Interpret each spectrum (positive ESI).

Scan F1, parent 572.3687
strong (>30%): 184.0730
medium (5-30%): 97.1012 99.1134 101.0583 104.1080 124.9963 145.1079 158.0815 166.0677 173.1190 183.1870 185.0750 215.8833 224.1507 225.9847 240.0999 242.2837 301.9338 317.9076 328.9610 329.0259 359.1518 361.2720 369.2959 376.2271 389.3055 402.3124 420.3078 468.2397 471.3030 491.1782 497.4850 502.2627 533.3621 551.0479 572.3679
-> LPC 22:4, C30H54NO7P, [M+H]+; lysophosphatidylcholine by its class-specific fragments. Double-bond position and branching are not determined. Retention time: 425 s.
Peak formulas, by exact mass: m/z 572.3679 precursor; m/z 533.3621 C28H54O7P+ loss of C2HN; m/z 471.3030 C29H44O3P+; m/z 402.3124 C22H45NO3P+; m/z 389.3055 C25H41O3+; m/z 376.2271 C18H35NO5P+; m/z 361.2720 C23H37O3+; m/z 242.2837 C16H36N+; m/z 240.0999 C8H19NO5P+; m/z 184.0730 C5H15NO4P+; m/z 158.0815 C7H12NO3+; m/z 104.1080 C5H14NO+; m/z 97.1012 C7H13+

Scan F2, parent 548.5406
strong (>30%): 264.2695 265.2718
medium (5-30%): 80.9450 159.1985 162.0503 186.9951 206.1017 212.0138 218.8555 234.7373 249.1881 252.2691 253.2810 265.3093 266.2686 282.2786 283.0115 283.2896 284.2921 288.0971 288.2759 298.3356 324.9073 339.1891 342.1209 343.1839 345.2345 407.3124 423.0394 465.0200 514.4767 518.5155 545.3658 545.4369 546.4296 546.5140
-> Lipid: Cer 18:1;O2/18:0 (C36H71NO3, [M+H-H2O]+). Retention time: 674 s.
Peak formulas, by exact mass: m/z 282.2786 C18H36NO+; m/z 264.2695 C18H34N+; m/z 252.2691 C17H34N+

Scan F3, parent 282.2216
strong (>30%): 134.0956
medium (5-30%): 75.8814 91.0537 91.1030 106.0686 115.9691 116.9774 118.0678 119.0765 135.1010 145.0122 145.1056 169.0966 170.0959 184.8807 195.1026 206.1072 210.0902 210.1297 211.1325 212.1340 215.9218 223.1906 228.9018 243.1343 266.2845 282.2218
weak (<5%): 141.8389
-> C20H28N+; most likely C20H27N as [M+H]+. No structure assigned. Confidence 0.92. Retention time: 532 s.
Peak formulas, by exact mass: m/z 282.2218 precursor; m/z 170.0959 C12H12N+; m/z 134.0956 C9H12N+; m/z 91.0537 C7H7+

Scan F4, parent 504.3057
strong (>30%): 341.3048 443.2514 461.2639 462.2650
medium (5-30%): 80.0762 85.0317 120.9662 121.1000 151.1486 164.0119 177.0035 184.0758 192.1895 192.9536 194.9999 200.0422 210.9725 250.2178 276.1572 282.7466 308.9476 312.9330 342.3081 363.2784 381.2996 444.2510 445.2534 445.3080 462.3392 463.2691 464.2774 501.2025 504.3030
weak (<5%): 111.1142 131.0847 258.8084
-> The ion is C23H48NNaO7P+. Class: Glycerophospholipids. Confidence 1.00. Retention time: 443 s.
Peak formulas, by exact mass: m/z 504.3030 precursor; m/z 461.2639 C21H43NaO7P+ loss of C2H5N; m/z 445.3080 C22H47NaO5P+ loss of CHNO2; m/z 444.2510 C20H40NNaO6P+ loss of C3H8O; m/z 443.2514 C21H41NaO6P+ loss of C2H7NO; m/z 341.3048 C21H41O3+; m/z 250.2178 C16H28NO+; m/z 184.0758 C12H10NO+; m/z 151.1486 C11H19+; m/z 131.0847 C10H11+

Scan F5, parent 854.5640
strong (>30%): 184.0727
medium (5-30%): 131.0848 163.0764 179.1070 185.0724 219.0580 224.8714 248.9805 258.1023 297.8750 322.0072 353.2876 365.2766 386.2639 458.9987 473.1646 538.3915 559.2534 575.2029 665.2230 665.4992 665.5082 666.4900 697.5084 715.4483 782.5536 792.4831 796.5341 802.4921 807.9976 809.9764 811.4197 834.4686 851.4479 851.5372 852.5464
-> Lipid: PC 42:10 (C50H80NO8P, [M+H]+). Retention time: 529 s.
Peak formulas, by exact mass: m/z 538.3915 C34H52NO4+; m/z 248.9805 C7H6O8P+; m/z 184.0727 C5H15NO4P+; m/z 179.1070 C11H15O2+; m/z 131.0848 C10H11+

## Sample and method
Species: Mus musculus
Acquired on: maXis
Preparation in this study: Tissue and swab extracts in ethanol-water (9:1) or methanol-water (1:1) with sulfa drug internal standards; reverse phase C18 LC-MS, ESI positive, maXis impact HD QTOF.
Method: extraction methanol-water (1:1); C18 positive ESI
Extract: methanol-water (1:1)
Genotype: germ free
Health: healthy
Sex: female
Dataset: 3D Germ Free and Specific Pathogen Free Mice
